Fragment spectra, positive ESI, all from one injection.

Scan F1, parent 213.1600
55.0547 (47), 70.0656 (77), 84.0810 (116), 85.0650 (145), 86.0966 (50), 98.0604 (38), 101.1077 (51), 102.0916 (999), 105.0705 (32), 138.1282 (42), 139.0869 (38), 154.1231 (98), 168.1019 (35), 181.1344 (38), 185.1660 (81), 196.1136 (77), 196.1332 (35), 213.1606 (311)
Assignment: Composition C11H21N2O2+; not identified further. Estimated probability 0.99. Observed at 166 s.
Annotated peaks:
55.0547 C4H7+
70.0656 C4H8N+
84.0810 C5H10N+
85.0650 C5H9O+
86.0966 C5H12N+
101.1077 C5H13N2+
102.0916 C5H12NO+
138.1282 C9H16N+ (C2H5NO2 lost)
154.1231 C9H16NO+ (C2H5NO lost)
185.1660 C10H21N2O+ (CO lost)
213.1606 C11H21N2O2+ (precursor)

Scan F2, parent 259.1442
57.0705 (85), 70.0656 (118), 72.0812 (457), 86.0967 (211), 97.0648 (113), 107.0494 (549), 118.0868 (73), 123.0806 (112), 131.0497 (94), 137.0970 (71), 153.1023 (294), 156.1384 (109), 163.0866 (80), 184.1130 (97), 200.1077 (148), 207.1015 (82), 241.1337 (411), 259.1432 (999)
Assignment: Likely formula C15H18N2O2 ([M+H]+, ion C15H19N2O2+). Estimated probability 0.80. Observed at 166 s.
Annotated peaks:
57.0705 C4H9+
70.0656 C4H8N+
72.0812 C4H10N+
86.0967 C5H12N+
97.0648 C6H9O+
107.0494 C7H7O+
118.0868 C5H12NO2+
123.0806 C8H11O+
131.0497 C9H7O+
137.0970 C9H13O+
153.1023 C8H13N2O+
163.0866 C9H11N2O+ (C6H8O lost)
184.1130 C13H14N+ (C2H5NO2 lost)
200.1077 C13H14NO+ (C2H5NO lost)
241.1337 C15H17N2O+ (H2O lost)
259.1432 C15H19N2O2+ (precursor)

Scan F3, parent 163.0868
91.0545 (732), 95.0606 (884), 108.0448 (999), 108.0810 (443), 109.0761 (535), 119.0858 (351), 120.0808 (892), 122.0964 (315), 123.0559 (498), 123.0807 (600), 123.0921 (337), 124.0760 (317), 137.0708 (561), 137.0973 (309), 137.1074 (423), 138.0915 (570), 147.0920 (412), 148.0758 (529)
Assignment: Composition C9H11N2O+; not identified further. Estimated probability 0.98. Observed at 167 s.
Annotated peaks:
91.0545 C7H7+ (C2H4N2O lost)
95.0606 C5H7N2+ (C4H4O lost)
108.0448 C6H6NO+ (C3H5N lost)
108.0810 C7H10N+ (C2HNO lost)
109.0761 C6H9N2+ (C3H2O lost)
120.0808 C8H10N+ (HNCO lost)
123.0559 C6H7N2O+ (C3H4 lost)
123.0807 C8H11O+ (CN2 lost)
124.0760 C7H10NO+ (C2HN lost)
137.0708 C7H9N2O+ (C2H2 lost)

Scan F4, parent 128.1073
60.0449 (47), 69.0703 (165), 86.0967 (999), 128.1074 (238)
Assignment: Composition C7H14NO+; not identified further. Estimated probability 0.99. Observed at 168 s.
Candidates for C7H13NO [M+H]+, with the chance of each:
N-pent-4-enylacetamide, C=CCCCNC(C)=O 30%
N-[(E)-pent-2-en-2-yl]acetamide, CCC=C(C)NC(C)=O 3%
none of these 67%
Annotated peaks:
60.0449 C2H6NO+ (C5H8 lost)
69.0703 C5H9+ (C2H5NO lost)
86.0967 C5H12N+ (C2H2O lost)
128.1074 C7H14NO+ (precursor)

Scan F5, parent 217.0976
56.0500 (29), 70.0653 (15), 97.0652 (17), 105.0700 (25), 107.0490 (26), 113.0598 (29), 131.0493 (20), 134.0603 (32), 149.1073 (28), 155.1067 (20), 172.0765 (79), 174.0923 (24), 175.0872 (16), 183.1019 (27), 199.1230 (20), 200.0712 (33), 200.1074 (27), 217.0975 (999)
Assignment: Likely formula C12H12N2O2 ([M+H]+, ion C12H13N2O2+). Estimated probability 0.85. Observed at 169 s.
Annotated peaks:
56.0500 C3H6N+
70.0653 C4H8N+
97.0652 C6H9O+
105.0700 C8H9+
107.0490 C7H7O+
113.0598 C6H9O2+
131.0493 C9H7O+ (C3H6N2O lost)
134.0603 C8H8NO+ (C4H5NO lost)
172.0765 C11H10NO+ (CH3NO lost)
174.0923 C11H12NO+ (HNCO lost)
175.0872 C10H11N2O+ (C2H2O lost)
200.0712 C12H10NO2+ (NH3 lost)
217.0975 C12H13N2O2+ (precursor)

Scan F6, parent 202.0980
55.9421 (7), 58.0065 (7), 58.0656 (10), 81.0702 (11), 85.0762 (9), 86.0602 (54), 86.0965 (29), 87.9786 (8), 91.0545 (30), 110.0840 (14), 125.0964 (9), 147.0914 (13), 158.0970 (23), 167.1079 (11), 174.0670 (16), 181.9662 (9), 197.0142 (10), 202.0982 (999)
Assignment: The ion is best explained as C11H12N3O+. Observed at 171 s.
Annotated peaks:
58.0656 C3H8N+
81.0702 C6H9+
86.0602 C4H8NO+
91.0545 C7H7+
147.0914 C9H11N2+ (C2HNO lost)
174.0670 C9H8N3O+ (C2H4 lost)
202.0982 C11H12N3O+ (precursor)

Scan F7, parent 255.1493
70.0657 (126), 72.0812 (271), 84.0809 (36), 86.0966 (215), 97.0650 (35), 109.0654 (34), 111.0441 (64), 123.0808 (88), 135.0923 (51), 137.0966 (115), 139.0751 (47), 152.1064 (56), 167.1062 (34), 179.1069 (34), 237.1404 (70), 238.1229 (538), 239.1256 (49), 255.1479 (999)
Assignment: No annotation. Observed at 172 s.

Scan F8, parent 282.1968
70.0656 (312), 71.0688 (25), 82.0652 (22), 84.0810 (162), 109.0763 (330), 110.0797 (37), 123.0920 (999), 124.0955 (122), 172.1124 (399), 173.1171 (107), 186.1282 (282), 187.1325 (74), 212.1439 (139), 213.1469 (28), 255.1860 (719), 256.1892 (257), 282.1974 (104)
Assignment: Composition C18H24N3+; not identified further. Estimated probability 0.96. Observed at 175 s.
Annotated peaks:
70.0656 C4H8N+
84.0810 C5H10N+
109.0763 C6H9N2+
123.0920 C7H11N2+
172.1124 C12H14N+
186.1282 C13H16N+ (C5H8N2 lost)
212.1439 C15H18N+ (C3H6N2 lost)
255.1860 C17H23N2+ (HCN lost)
282.1974 C18H24N3+ (precursor)

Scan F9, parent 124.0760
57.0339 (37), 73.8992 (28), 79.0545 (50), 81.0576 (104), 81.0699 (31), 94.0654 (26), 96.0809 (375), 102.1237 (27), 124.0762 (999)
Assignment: Composition C7H10NO+; not identified further. Estimated probability 0.91. Observed at 175 s.
Annotated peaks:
57.0339 C3H5O+ (C4H5N lost)
79.0545 C6H7+ (CH3NO lost)
81.0699 C6H9+ (HNCO lost)
94.0654 C6H8N+ (CH2O lost)
96.0809 C6H10N+ (CO lost)
124.0762 C7H10NO+ (precursor)

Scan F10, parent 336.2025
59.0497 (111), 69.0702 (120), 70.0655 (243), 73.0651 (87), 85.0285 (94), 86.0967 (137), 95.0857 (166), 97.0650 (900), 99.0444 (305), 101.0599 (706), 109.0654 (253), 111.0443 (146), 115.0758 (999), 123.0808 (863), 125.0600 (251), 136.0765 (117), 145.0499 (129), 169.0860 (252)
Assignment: Composition C15H30NO7+; not identified further. Estimated probability 0.98. Observed at 175 s.
Annotated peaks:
59.0497 C3H7O+
69.0702 C5H9+
73.0651 C4H9O+
85.0285 C4H5O2+
95.0857 C7H11+
97.0650 C6H9O+
99.0444 C5H7O2+
101.0599 C5H9O2+
109.0654 C7H9O+
111.0443 C6H7O2+
115.0758 C6H11O2+
123.0808 C8H11O+
125.0600 C7H9O2+
145.0499 C6H9O4+
169.0860 C9H13O3+

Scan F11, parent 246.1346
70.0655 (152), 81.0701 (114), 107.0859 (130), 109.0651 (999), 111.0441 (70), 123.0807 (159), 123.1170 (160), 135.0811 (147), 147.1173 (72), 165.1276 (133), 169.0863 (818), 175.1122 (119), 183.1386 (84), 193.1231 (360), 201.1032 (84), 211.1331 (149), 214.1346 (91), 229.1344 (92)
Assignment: Likely formula C11H16O5 ([M+NH4]+, ion C11H20NO5+). Estimated probability 0.95. Observed at 177 s.
Annotated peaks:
81.0701 C6H9+
107.0859 C8H11+
109.0651 C7H9O+
111.0441 C6H7O2+
123.0807 C8H11O+
123.1170 C9H15+
135.0811 C9H11O+
169.0863 C9H13O3+ (C2H7NO2 lost)

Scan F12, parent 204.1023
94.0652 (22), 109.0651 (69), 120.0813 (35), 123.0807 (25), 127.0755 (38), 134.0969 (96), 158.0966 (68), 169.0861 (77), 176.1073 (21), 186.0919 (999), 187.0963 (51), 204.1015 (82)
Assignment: Likely formula C12H13NO2 ([M+H]+, ion C12H14NO2+). Estimated probability 0.76. Observed at 178 s.
Candidates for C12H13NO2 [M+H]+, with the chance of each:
3-[(phenylamino)methylidene]pentane-2,4-dione, CC(=O)C(=CNc1ccccc1)C(C)=O 25%
none of these 75%
Annotated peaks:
109.0651 C7H9O+ (C5H5NO lost)
134.0969 C9H12N+ (C3H2O2 lost)
158.0966 C11H12N+ (CH2O2 lost)
186.0919 C12H12NO+ (H2O lost)
204.1015 C12H14NO2+ (precursor)

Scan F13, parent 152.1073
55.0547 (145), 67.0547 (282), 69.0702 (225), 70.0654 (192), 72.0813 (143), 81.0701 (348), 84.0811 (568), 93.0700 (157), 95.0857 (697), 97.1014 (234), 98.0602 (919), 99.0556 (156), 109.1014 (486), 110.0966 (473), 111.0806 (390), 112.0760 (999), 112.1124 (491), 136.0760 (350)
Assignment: Composition C9H14NO+; not identified further. Estimated probability 0.97. Observed at 178 s.
Annotated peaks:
55.0547 C4H7+ (C5H7NO lost)
67.0547 C5H7+ (C4H7NO lost)
69.0702 C5H9+ (C4H5NO lost)
70.0654 C4H8N+ (C5H6O lost)
72.0813 C4H10N+ (C5H4O lost)
81.0701 C6H9+ (C3H5NO lost)
84.0811 C5H10N+ (C4H4O lost)
93.0700 C7H9+ (C2H5NO lost)
95.0857 C7H11+ (C2H3NO lost)
97.1014 C7H13+ (C2HNO lost)
98.0602 C5H8NO+ (C4H6 lost)
109.1014 C8H13+ (HNCO lost)
110.0966 C7H12N+ (C2H2O lost)
111.0806 C7H11O+ (C2H3N lost)
112.0760 C6H10NO+ (C3H4 lost)
136.0760 C8H10NO+ (CH4 lost)

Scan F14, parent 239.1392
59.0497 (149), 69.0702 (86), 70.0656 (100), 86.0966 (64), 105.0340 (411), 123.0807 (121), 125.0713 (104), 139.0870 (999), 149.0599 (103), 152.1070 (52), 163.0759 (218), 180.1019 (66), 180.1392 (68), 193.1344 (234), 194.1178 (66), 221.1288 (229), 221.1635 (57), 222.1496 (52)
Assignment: Likely formula C12H18N2O3 ([M+H]+, ion C12H19N2O3+). Estimated probability 0.84. Observed at 178 s.
Annotated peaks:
59.0497 C3H7O+
69.0702 C5H9+
70.0656 C4H8N+
86.0966 C5H12N+
105.0340 C7H5O+
123.0807 C8H11O+
125.0713 C6H9N2O+
139.0870 C7H11N2O+
149.0599 C9H9O2+ (C3H10N2O lost)
152.1070 C9H14NO+ (C3H5NO2 lost)
163.0759 C10H11O2+ (C2H8N2O lost)
180.1019 C10H14NO2+ (C2H5NO lost)
180.1392 C11H18NO+ (CHNO2 lost)
193.1344 C11H17N2O+ (CH2O2 lost)
194.1178 C11H16NO2+ (CH3NO lost)
221.1288 C12H17N2O2+ (H2O lost)

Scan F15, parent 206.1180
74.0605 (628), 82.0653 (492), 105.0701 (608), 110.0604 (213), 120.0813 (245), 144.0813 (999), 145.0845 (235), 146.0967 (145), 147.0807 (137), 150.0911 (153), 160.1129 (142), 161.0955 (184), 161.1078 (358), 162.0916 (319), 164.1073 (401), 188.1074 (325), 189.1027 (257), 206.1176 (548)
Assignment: Composition C12H16NO2+; not identified further. Estimated probability 0.99. Observed at 181 s.
Annotated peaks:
74.0605 C3H8NO+
82.0653 C5H8N+
105.0701 C8H9+
110.0604 C6H8NO+ (C6H8O lost)
120.0813 C8H10N+ (C4H6O2 lost)
144.0813 C10H10N+ (C2H6O2 lost)
146.0967 C10H12N+ (C2H4O2 lost)
147.0807 C10H11O+ (C2H5NO lost)
150.0911 C9H12NO+ (C3H4O lost)
160.1129 C11H14N+ (CH2O2 lost)
161.0955 C11H13O+ (CH3NO lost)
162.0916 C10H12NO+ (C2H4O lost)
164.1073 C10H14NO+ (C2H2O lost)
188.1074 C12H14NO+ (H2O lost)
206.1176 C12H16NO2+ (precursor)

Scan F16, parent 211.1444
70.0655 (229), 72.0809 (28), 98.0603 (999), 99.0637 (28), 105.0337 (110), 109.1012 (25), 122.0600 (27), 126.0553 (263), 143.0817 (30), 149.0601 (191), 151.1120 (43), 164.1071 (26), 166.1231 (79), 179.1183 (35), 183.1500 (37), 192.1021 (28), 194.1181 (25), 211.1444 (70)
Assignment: Composition C11H19N2O2+; not identified further. Class: Carboxylic acids and derivatives. Estimated probability 0.99. Observed at 184 s.
Annotated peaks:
70.0655 C4H8N+
98.0603 C5H8NO+
105.0337 C7H5O+
126.0553 C6H8NO2+ (C5H11N lost)
151.1120 C10H15O+ (CH4N2O lost)
166.1231 C10H16NO+ (CH3NO lost)
211.1444 C11H19N2O2+ (precursor)

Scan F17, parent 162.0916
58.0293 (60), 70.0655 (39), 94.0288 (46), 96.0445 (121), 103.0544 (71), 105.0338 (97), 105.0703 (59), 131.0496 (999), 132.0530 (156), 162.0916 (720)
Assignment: Composition C10H12NO+; not identified further. Estimated probability 1.00. Observed at 185 s.
Annotated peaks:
58.0293 C2H4NO+
94.0288 C5H4NO+ (C5H8 lost)
96.0445 C5H6NO+ (C5H6 lost)
103.0544 C8H7+ (C2H5NO lost)
105.0338 C7H5O+ (C3H7N lost)
105.0703 C8H9+ (C2H3NO lost)
131.0496 C9H7O+ (CH5N lost)
162.0916 C10H12NO+ (precursor)

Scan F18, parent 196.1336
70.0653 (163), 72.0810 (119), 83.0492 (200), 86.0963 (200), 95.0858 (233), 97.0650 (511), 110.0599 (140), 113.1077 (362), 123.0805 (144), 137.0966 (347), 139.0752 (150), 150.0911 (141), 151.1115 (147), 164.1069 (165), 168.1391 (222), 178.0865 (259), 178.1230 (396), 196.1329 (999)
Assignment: Composition C11H18NO2+; not identified further. Estimated probability 0.99. Observed at 186 s.
Annotated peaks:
70.0653 C4H8N+
72.0810 C4H10N+
83.0492 C5H7O+
86.0963 C5H12N+
95.0858 C7H11+
97.0650 C6H9O+ (C5H9NO lost)
110.0599 C6H8NO+ (C5H10O lost)
123.0805 C8H11O+ (C3H7NO lost)
137.0966 C9H13O+ (C2H5NO lost)
139.0752 C8H11O2+ (C3H7N lost)
150.0911 C9H12NO+ (C2H6O lost)
151.1115 C10H15O+ (CH3NO lost)
164.1069 C10H14NO+ (CH4O lost)
168.1391 C10H18NO+ (CO lost)
178.1230 C11H16NO+ (H2O lost)
196.1329 C11H18NO2+ (precursor)

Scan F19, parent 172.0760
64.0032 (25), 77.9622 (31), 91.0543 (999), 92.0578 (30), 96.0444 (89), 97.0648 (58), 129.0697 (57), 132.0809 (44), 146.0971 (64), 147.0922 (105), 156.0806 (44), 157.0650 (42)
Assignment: Composition C11H10NO+; not identified further. Estimated probability 0.99. Observed at 187 s.
Annotated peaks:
91.0543 C7H7+ (C4H3NO lost)
96.0444 C5H6NO+ (C6H4 lost)
129.0697 C10H9+ (HNCO lost)

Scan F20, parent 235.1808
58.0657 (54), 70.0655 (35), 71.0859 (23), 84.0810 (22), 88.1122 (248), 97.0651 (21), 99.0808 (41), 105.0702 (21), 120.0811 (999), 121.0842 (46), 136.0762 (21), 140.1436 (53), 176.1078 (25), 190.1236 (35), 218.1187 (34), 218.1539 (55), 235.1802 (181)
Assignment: Likely formula C14H22N2O ([M+H]+, ion C14H23N2O+). Class: Carboxylic acids and derivatives. Estimated probability 0.95. Observed at 188 s.
Annotated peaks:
58.0657 C3H8N+
88.1122 C5H14N+
99.0808 C6H11O+
120.0811 C8H10N+
140.1436 C9H18N+ (C5H5NO lost)
218.1539 C14H20NO+ (NH3 lost)
235.1802 C14H23N2O+ (precursor)

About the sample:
Organism: Homo sapiens
MS platform: Q Exactive
Method: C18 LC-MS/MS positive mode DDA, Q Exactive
Treatment: hydrogen peroxide bleaching
Material: tooth crown (enamel and dentin)
Data set: phase 3 300 human teeth samples
